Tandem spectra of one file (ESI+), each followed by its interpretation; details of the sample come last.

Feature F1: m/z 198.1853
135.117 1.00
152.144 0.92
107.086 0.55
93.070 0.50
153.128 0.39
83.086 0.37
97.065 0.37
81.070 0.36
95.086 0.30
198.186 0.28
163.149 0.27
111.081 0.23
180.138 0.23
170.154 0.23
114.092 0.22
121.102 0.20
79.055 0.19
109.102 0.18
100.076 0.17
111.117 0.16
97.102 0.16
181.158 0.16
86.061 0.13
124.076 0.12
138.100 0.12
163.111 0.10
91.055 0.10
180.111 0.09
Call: Ion C12H24NO+, likely [M+H]+ of C12H23NO; structure open. Estimated probability 0.92. Observed at 7.4 min.
Assigned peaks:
  79.055 C6H7+
  81.070 C6H9+
  83.086 C6H11+
  86.061 C4H8NO+
  91.055 C7H7+
  93.070 C7H9+
  95.086 C7H11+
  97.065 C6H9O+
  97.102 C7H13+
  100.076 C5H10NO+
  107.086 C8H11+
  109.102 C8H13+
  111.081 C7H11O+
  111.117 C8H15+
  114.092 C6H12NO+
  135.117 C10H15+
  152.144 C10H18N+
  153.128 C10H17O+
  163.149 C12H19+
  170.154 C10H20NO+
  181.158 C12H21O+
  198.186 precursor

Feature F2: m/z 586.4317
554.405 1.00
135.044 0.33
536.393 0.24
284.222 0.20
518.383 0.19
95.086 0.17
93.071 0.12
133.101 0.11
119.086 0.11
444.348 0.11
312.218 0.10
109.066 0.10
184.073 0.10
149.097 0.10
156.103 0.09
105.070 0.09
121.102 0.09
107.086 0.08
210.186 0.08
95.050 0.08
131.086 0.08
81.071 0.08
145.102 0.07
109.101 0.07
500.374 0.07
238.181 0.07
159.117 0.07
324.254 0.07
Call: Ion C32H60NO8+, likely [M+H]+ of C32H59NO8; structure open. Estimated probability 0.94. Observed at 7.9 min.
Assigned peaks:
  81.071 C6H9+
  93.071 C7H9+
  95.050 C6H7O+
  95.086 C7H11+
  105.070 C8H9+
  107.086 C8H11+
  109.066 C7H9O+
  109.101 C8H13+
  119.086 C9H11+
  131.086 C10H11+
  135.044 C8H7O2+
  149.097 C10H13O+
  156.103 C8H14NO2+
  159.117 C12H15+
  210.186 C13H24NO+
  238.181 C14H24NO2+
  284.222 C16H30NO3+
  312.218 C17H30NO4+
  324.254 C19H34NO3+
  500.374 C31H50NO4+
  554.405 C31H56NO7+

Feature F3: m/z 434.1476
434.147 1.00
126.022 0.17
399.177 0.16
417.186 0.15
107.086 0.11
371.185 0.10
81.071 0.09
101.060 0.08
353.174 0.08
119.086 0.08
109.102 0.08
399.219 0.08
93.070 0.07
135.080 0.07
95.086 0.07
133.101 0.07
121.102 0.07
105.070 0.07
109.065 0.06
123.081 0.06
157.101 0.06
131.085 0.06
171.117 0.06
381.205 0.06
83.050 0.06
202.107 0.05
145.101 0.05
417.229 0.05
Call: [M+Na]+ of C25H21N3O3: Coelenteramide, O=C(Cc1ccc(O)cc1)Nc1ncc(-c2ccc(O)cc2)nc1Cc1ccccc1. Another ion of the same compound would help confirm this. Estimated probability 0.92. Observed at 7.9 min.
Assigned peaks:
  81.071 C6H9+
  83.050 C5H7O+
  93.070 C7H9+
  95.086 C7H11+
  101.060 C5H9O2+
  105.070 C8H9+
  107.086 C8H11+
  109.065 C7H9O+
  109.102 C8H13+
  119.086 C9H11+
  123.081 C8H11O+
  131.085 C10H11+
  135.080 C9H11O+
  157.101 C12H13+
  171.117 C13H15+
  434.147 precursor

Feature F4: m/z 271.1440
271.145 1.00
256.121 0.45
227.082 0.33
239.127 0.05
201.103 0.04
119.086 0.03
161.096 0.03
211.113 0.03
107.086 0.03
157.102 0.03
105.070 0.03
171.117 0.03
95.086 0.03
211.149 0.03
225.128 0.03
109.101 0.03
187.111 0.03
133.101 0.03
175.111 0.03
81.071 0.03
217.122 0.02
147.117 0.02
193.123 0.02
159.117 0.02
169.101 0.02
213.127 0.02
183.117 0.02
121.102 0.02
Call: Ion C16H19N2O2+, likely [M+H]+ of C16H18N2O2; structure open. Estimated probability 0.95. Observed at 8.1 min.
Assigned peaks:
  81.071 C6H9+
  95.086 C7H11+
  105.070 C8H9+
  107.086 C8H11+
  109.101 C8H13+
  119.086 C9H11+
  147.117 C11H15+
  157.102 C12H13+
  159.117 C12H15+
  161.096 C11H13O+
  169.101 C13H13+
  171.117 C13H15+
  175.111 C12H15O+
  183.117 C14H15+
  187.111 C13H15O+
  193.123 C12H17O2+
  201.103 C12H13N2O+
  211.113 C15H15O+
  213.127 C15H17O+
  217.122 C14H17O2+
  227.082 C13H11N2O2+
  256.121 C15H16N2O2+•
  271.145 precursor

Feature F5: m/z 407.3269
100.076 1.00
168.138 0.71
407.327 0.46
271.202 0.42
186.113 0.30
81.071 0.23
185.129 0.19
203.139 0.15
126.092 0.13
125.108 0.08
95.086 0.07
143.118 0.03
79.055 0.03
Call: Ion C24H43N2O3+, likely [M+H]+ of C24H42N2O3; structure open. Estimated probability 0.79. Observed at 8.2 min.
Assigned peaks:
  81.071 C6H9+
  95.086 C7H11+
  100.076 C5H10NO+
  125.108 C7H13N2+
  126.092 C7H12NO+
  168.138 C10H18NO+
  185.129 C9H17N2O2+
  186.113 C9H16NO3+
  203.139 C9H19N2O3+
  271.202 C14H27N2O3+
  407.327 precursor

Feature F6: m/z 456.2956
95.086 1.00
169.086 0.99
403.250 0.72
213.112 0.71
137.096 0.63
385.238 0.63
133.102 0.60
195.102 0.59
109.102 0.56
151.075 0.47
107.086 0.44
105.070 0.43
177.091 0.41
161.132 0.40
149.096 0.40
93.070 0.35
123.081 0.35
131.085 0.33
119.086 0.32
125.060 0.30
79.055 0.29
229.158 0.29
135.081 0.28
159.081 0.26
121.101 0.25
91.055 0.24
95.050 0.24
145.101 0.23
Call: Ion C24H42NO7+, likely [M+NH4]+ of C24H38O7; structure open. Estimated probability 0.98. Observed at 8.8 min.
Assigned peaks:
  79.055 C6H7+
  91.055 C7H7+
  93.070 C7H9+
  95.050 C6H7O+
  95.086 C7H11+
  105.070 C8H9+
  107.086 C8H11+
  109.102 C8H13+
  119.086 C9H11+
  123.081 C8H11O+
  125.060 C7H9O2+
  131.085 C10H11+
  135.081 C9H11O+
  137.096 C9H13O+
  149.096 C10H13O+
  151.075 C9H11O2+
  159.081 C11H11O+
  161.132 C12H17+
  169.086 C9H13O3+
  177.091 C11H13O2+
  195.102 C11H15O3+
  213.112 C11H17O4+
  385.238 C24H33O4+
  403.250 C24H35O5+

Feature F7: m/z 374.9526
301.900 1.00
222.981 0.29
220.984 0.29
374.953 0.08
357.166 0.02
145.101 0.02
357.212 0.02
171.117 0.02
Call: Unknown. Observed at 9.0 min.

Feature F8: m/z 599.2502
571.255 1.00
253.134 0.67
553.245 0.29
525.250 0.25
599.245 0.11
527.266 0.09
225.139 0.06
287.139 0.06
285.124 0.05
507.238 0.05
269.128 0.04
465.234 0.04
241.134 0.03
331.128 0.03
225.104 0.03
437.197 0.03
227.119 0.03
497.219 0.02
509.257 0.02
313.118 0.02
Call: Composition C33H35N4O7+; not identified further. Class: Tetrapyrroles and derivatives. Estimated probability 0.97. Observed at 9.0 min.
Assigned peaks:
  225.139 C15H17N2+
  253.134 C16H17N2O+
  285.124 C16H17N2O3+
  287.139 C16H19N2O3+
  525.250 C31H33N4O4+
  527.266 C31H35N4O4+
  553.245 C32H33N4O5+
  571.255 C32H35N4O6+
  599.245 precursor

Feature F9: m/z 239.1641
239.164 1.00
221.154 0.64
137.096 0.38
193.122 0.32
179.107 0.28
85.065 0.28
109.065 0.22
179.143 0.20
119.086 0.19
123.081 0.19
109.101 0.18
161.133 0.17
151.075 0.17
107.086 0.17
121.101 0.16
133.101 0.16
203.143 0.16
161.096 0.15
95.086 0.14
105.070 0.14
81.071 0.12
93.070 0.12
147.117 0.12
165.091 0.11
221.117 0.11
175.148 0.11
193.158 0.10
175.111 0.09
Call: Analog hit: 5-hydroxyculmorin | CC1(C)C(O)CCC2(C)C3C(O)CC2(C)C(O)C31 | [M+H-H2O]+ | delta +1.9793 | +O -CH2. (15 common, 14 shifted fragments) Ion formula C14H23O3+. The link is tentative. Observed at 9.1 min.
Assigned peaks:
  81.071 C6H9+
  85.065 C5H9O+
  93.070 C7H9+
  95.086 C7H11+
  105.070 C8H9+
  107.086 C8H11+
  109.065 C7H9O+
  109.101 C8H13+
  119.086 C9H11+
  123.081 C8H11O+
  137.096 C9H13O+
  147.117 C11H15+
  151.075 C9H11O2+
  161.096 C11H13O+
  161.133 C12H17+
  165.091 C10H13O2+
  175.111 C12H15O+
  179.107 C11H15O2+
  179.143 C12H19O+
  193.158 C13H21O+
  203.143 C14H19O+
  221.154 C14H21O2+
  239.164 precursor

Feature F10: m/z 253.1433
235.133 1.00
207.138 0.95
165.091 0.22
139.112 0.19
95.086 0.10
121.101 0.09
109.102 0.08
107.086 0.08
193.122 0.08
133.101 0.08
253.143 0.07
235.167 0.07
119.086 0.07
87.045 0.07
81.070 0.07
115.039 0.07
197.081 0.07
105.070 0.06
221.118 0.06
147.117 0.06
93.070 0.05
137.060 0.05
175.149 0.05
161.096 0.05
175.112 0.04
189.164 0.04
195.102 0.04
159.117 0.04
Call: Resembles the [M+H]+ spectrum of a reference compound (CC(C(=O)O)=C1CCC2(C)CCC(O)C(C)C2C1=O, m/z 267.1591); the precursor differs by -CH2. 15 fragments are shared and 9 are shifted. Likely C14H20O4, observed as [M+H]+. Treat the relationship as a lead only. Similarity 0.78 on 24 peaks. Observed at 9.1 min.
Assigned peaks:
  81.070 C6H9+
  93.070 C7H9+
  95.086 C7H11+
  105.070 C8H9+
  107.086 C8H11+
  109.102 C8H13+
  119.086 C9H11+
  147.117 C11H15+
  159.117 C12H15+
  161.096 C11H13O+
  175.112 C12H15O+
  175.149 C13H19+
  193.122 C12H17O2+
  207.138 C13H19O2+
  235.133 C14H19O3+
  253.143 precursor

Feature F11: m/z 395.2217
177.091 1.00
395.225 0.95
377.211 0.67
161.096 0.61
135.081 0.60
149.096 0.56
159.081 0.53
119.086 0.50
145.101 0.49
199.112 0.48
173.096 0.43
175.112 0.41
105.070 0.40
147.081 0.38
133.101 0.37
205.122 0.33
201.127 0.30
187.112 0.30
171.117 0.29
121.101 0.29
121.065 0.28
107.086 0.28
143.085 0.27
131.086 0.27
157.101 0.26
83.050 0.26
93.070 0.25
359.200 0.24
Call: No confident match or formula. Observed at 9.3 min.

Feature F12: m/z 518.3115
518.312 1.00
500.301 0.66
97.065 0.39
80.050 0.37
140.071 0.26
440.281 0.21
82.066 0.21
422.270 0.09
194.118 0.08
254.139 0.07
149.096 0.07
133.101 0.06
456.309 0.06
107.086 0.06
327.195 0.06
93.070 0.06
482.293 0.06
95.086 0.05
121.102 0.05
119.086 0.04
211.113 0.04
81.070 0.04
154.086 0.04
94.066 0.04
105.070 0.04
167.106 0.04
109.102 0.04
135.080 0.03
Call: Composition C29H44NO7+; not identified further. Estimated probability 0.98. Observed at 9.4 min.
Assigned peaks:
  80.050 C5H6N+
  81.070 C6H9+
  82.066 C5H8N+
  93.070 C7H9+
  94.066 C6H8N+
  95.086 C7H11+
  97.065 C6H9O+
  105.070 C8H9+
  107.086 C8H11+
  109.102 C8H13+
  119.086 C9H11+
  135.080 C9H11O+
  140.071 C7H10NO2+
  149.096 C10H13O+
  154.086 C8H12NO2+
  167.106 C10H15O2+
  194.118 C11H16NO2+
  211.113 C15H15O+
  254.139 C13H20NO4+
  422.270 C27H36NO3+
  440.281 C27H38NO4+
  500.301 C29H42NO6+
  518.312 precursor

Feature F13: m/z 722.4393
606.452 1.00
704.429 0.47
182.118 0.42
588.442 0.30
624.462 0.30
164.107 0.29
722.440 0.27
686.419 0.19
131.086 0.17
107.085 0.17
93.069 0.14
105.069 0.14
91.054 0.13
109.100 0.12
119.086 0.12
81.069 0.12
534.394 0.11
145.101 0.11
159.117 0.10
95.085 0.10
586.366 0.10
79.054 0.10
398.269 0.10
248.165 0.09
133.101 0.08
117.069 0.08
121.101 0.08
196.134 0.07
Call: Level 4: C39H64NO9P | [M+H]+. Observed at 9.7 min.
Assigned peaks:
  79.054 C6H7+
  81.069 C6H9+
  91.054 C7H7+
  93.069 C7H9+
  119.086 C9H11+
  131.086 C10H11+
  159.117 C12H15+
  164.107 C10H14NO+
  182.118 C10H16NO2+
  196.134 C11H18NO2+
  248.165 C15H22NO2+
  398.269 C25H36NO3+
  534.394 C28H57NO6P+
  586.366 C34H53NO5P+
  624.462 C39H62NO5+
  686.419 C39H61NO7P+
  704.429 C39H63NO8P+
  722.440 precursor

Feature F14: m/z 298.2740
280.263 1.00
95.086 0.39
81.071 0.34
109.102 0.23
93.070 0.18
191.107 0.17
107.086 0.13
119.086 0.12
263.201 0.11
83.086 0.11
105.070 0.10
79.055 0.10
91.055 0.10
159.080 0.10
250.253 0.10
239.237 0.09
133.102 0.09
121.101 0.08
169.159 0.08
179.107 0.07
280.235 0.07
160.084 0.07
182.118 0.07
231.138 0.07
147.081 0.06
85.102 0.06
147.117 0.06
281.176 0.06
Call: Ion C18H36NO2+, likely [M+H]+ of C18H35NO2; structure open. Estimated probability 0.84. Observed at 9.7 min.
Assigned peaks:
  79.055 C6H7+
  81.071 C6H9+
  83.086 C6H11+
  85.102 C6H13+
  91.055 C7H7+
  93.070 C7H9+
  95.086 C7H11+
  105.070 C8H9+
  107.086 C8H11+
  109.102 C8H13+
  119.086 C9H11+
  147.117 C11H15+
  169.159 C11H21O+
  239.237 C16H31O+
  250.253 C17H32N+
  280.263 C18H34NO+

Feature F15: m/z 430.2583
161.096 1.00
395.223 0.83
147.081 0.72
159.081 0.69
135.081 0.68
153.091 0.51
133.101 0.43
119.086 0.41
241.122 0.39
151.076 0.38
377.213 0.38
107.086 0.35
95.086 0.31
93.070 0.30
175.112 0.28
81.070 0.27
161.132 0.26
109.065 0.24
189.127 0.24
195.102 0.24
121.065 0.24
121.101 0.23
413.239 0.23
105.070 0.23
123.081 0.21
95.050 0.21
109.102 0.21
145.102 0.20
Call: Ion C25H36NO5+, likely [M+NH4]+ of C25H32O5; structure open. Estimated probability 0.94. Observed at 9.7 min.
Assigned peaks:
  81.070 C6H9+
  93.070 C7H9+
  95.050 C6H7O+
  95.086 C7H11+
  105.070 C8H9+
  107.086 C8H11+
  109.065 C7H9O+
  109.102 C8H13+
  119.086 C9H11+
  121.065 C8H9O+
  123.081 C8H11O+
  135.081 C9H11O+
  147.081 C10H11O+
  151.076 C9H11O2+
  153.091 C9H13O2+
  159.081 C11H11O+
  161.096 C11H13O+
  161.132 C12H17+
  175.112 C12H15O+
  189.127 C13H17O+
  195.102 C11H15O3+
  241.122 C16H17O2+
  377.213 C25H29O3+
  395.223 C25H31O4+

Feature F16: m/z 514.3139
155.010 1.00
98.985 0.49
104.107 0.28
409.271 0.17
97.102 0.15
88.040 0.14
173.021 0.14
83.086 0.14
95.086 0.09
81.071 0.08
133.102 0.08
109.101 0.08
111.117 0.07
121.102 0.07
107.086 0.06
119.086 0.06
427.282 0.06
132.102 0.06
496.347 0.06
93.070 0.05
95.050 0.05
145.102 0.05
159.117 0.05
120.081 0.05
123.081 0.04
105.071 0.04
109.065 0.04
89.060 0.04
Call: Ion C23H49NO9P+, likely [M+H]+ of C23H48NO9P; structure open. Class: Glycerophospholipids. Estimated probability 0.98. Observed at 10.1 min.
Assigned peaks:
  81.071 C6H9+
  83.086 C6H11+
  88.040 C3H6NO2+
  89.060 C4H9O2+
  93.070 C7H9+
  95.050 C6H7O+
  95.086 C7H11+
  97.102 C7H13+
  98.985 H4O4P+
  104.107 C5H14NO+
  105.071 C8H9+
  107.086 C8H11+
  109.065 C7H9O+
  109.101 C8H13+
  111.117 C8H15+
  119.086 C9H11+
  120.081 C8H10N+
  123.081 C8H11O+
  132.102 C6H14NO2+
  155.010 C3H8O5P+
  159.117 C12H15+
  173.021 C3H10O6P+
  409.271 C20H42O6P+
  427.282 C20H44O7P+

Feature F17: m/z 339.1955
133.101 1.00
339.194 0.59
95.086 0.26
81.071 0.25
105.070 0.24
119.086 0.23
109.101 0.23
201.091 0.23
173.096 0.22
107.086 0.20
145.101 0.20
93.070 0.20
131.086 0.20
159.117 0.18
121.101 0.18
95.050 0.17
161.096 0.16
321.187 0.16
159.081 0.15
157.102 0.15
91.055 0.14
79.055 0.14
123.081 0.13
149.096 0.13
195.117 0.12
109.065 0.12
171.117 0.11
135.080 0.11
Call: Composition C22H27O3+; not identified further. Estimated probability 1.00. Observed at 10.2 min.
Assigned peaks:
  79.055 C6H7+
  81.071 C6H9+
  91.055 C7H7+
  93.070 C7H9+
  95.050 C6H7O+
  95.086 C7H11+
  105.070 C8H9+
  107.086 C8H11+
  109.065 C7H9O+
  109.101 C8H13+
  119.086 C9H11+
  123.081 C8H11O+
  131.086 C10H11+
  135.080 C9H11O+
  149.096 C10H13O+
  157.102 C12H13+
  159.081 C11H11O+
  159.117 C12H15+
  161.096 C11H13O+
  171.117 C13H15+
  173.096 C12H13O+
  195.117 C15H15+
  201.091 C13H13O2+
  321.187 C22H25O2+
  339.194 precursor

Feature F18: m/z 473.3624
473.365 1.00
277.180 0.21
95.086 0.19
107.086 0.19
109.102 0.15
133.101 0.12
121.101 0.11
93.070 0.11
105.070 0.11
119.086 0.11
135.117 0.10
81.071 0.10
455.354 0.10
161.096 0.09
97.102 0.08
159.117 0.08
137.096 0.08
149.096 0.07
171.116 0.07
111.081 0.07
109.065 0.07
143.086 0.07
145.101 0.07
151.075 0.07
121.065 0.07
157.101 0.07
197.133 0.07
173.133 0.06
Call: Composition C30H49O4+; not identified further. Estimated probability 1.00. Observed at 10.3 min.
Assigned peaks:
  81.071 C6H9+
  93.070 C7H9+
  95.086 C7H11+
  97.102 C7H13+
  105.070 C8H9+
  107.086 C8H11+
  109.065 C7H9O+
  109.102 C8H13+
  111.081 C7H11O+
  119.086 C9H11+
  121.065 C8H9O+
  135.117 C10H15+
  137.096 C9H13O+
  143.086 C11H11+
  149.096 C10H13O+
  151.075 C9H11O2+
  157.101 C12H13+
  159.117 C12H15+
  161.096 C11H13O+
  171.116 C13H15+
  173.133 C13H17+
  197.133 C15H17+
  277.180 C17H25O3+
  455.354 C30H47O3+
  473.365 precursor

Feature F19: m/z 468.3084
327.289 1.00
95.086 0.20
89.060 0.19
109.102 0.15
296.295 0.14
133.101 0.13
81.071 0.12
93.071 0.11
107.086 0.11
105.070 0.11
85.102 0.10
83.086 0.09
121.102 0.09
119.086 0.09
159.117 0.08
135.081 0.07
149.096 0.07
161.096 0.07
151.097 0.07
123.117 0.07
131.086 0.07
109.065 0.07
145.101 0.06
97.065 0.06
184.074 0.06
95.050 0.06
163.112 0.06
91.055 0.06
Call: Composition C22H47NO7P+; not identified further. Class: Glycerophospholipids. Estimated probability 0.99. Observed at 10.4 min.
Assigned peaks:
  81.071 C6H9+
  83.086 C6H11+
  85.102 C6H13+
  89.060 C4H9O2+
  91.055 C7H7+
  93.071 C7H9+
  95.050 C6H7O+
  95.086 C7H11+
  97.065 C6H9O+
  105.070 C8H9+
  107.086 C8H11+
  109.065 C7H9O+
  109.102 C8H13+
  119.086 C9H11+
  123.117 C9H15+
  131.086 C10H11+
  135.081 C9H11O+
  149.096 C10H13O+
  151.097 C6H15O4+
  159.117 C12H15+
  161.096 C11H13O+
  163.112 C11H15O+
  184.074 C5H15NO4P+
  296.295 C19H38NO+
  327.289 C20H39O3+

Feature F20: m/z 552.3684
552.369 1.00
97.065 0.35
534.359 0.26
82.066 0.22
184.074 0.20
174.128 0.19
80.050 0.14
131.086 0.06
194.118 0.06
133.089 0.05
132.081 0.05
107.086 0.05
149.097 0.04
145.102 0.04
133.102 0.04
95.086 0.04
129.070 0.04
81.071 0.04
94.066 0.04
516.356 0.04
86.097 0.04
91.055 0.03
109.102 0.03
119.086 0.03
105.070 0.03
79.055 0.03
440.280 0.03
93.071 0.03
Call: Level 4: C34H50NO5+. Observed at 10.6 min.
Assigned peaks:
  79.055 C6H7+
  80.050 C5H6N+
  81.071 C6H9+
  82.066 C5H8N+
  86.097 C5H12N+
  91.055 C7H7+
  93.071 C7H9+
  94.066 C6H8N+
  95.086 C7H11+
  97.065 C6H9O+
  105.070 C8H9+
  107.086 C8H11+
  109.102 C8H13+
  119.086 C9H11+
  129.070 C10H9+
  131.086 C10H11+
  132.081 C9H10N+
  149.097 C10H13O+
  174.128 C12H16N+
  184.074 C9H12O4+•
  194.118 C11H16NO2+
  440.280 C27H38NO4+
  534.359 C34H48NO4+
  552.369 precursor

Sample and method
Source given for the study: environmental samples
Acquired on: Q Exactive
Preparation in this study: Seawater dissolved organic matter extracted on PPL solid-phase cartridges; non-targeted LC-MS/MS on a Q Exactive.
Extract: PPL solid-phase extraction
Setting: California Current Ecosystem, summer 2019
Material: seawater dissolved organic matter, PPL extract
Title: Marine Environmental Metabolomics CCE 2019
